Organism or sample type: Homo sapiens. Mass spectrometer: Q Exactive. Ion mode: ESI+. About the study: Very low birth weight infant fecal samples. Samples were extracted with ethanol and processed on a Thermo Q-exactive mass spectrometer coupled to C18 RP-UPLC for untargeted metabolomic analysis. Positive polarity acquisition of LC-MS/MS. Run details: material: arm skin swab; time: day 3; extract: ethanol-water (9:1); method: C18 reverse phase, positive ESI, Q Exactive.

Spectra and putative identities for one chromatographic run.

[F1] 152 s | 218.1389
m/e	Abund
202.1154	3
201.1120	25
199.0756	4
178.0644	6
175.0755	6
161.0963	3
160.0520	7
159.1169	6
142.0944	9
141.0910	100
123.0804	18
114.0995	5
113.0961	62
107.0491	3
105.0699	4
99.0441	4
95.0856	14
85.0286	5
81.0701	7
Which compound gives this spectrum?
Fragment formulas: 141.0910 C8H13O2+, 113.0961 C7H13O+. Ion C10H20NO4+, likely [M+NH4]+ of C10H16O4; structure open.

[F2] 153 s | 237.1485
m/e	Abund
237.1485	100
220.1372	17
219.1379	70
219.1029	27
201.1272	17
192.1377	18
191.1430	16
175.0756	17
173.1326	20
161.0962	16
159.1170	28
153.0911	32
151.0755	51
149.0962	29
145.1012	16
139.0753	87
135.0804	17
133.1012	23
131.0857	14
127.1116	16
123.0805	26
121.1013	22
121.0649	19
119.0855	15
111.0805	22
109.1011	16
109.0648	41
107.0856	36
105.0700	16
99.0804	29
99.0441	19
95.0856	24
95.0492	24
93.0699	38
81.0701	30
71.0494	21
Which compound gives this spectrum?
Fragments: 219.1379 C14H19O2+, 151.0755 C9H11O2+, 139.0753 C8H11O2+, 109.0648 C7H9O+, 107.0856 C8H11+, 93.0699 C7H9+. Ion formula C14H21O3+; adduct and structure open.

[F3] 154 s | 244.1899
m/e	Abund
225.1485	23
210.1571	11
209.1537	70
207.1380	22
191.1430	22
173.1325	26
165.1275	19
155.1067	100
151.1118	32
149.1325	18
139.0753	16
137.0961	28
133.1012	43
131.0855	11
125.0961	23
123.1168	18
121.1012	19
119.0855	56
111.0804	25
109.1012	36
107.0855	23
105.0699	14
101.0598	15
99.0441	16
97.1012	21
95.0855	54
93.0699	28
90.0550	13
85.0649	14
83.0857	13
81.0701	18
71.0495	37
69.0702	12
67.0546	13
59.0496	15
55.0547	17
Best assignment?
Fragment formulas: 209.1537 C13H21O2+, 155.1067 C9H15O2+, 119.0855 C9H11+, 109.1012 C8H13+, 95.0855 C7H11+, 71.0495 C4H7O+. Ion C13H26NO3+, likely [M+NH4]+ of C13H22O3; structure open.

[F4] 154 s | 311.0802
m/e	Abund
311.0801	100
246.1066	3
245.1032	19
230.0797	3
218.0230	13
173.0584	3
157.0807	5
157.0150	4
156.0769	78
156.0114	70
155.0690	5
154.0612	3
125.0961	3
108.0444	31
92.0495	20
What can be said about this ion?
Main product ions: 156.0769 C6H10N3O2+, 156.0114 C6H6NO2S+, 108.0444 C6H6NO+, 92.0495 C6H6N+. [M+H]+ of Sulfadimethoxine (C12H14N4O4S); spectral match. COc1cc(NS(=O)(=O)c2ccc(N)cc2)nc(OC)n1 Could also be Sulfadoxine (COc1ncnc(NS(=O)(=O)c2ccc(N)cc2)c1OC).

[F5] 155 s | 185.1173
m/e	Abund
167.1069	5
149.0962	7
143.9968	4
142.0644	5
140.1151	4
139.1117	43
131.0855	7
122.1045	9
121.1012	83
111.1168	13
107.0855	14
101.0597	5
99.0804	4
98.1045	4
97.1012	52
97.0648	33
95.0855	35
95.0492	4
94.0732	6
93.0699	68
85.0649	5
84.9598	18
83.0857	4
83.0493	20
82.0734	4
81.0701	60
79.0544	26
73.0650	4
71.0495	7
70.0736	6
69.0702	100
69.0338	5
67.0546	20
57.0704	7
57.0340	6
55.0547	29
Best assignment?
Fragment formulas: 97.1012 C7H13+, 93.0699 C7H9+, 81.0701 C6H9+, 69.0702 C5H9+. Ion C10H17O3+, likely [M+H]+ of C10H16O3; structure open.
Candidates, with the chance of each: Sebacic acid, O=C(O)CCCCCCCCC(=O)O as [M+H-H2O]+: 0.18; oxacycloundecane-2,11-dione, O=C1CCCCCCCCC(=O)O1 as [M+H]+: 0.03; none of these: 0.79
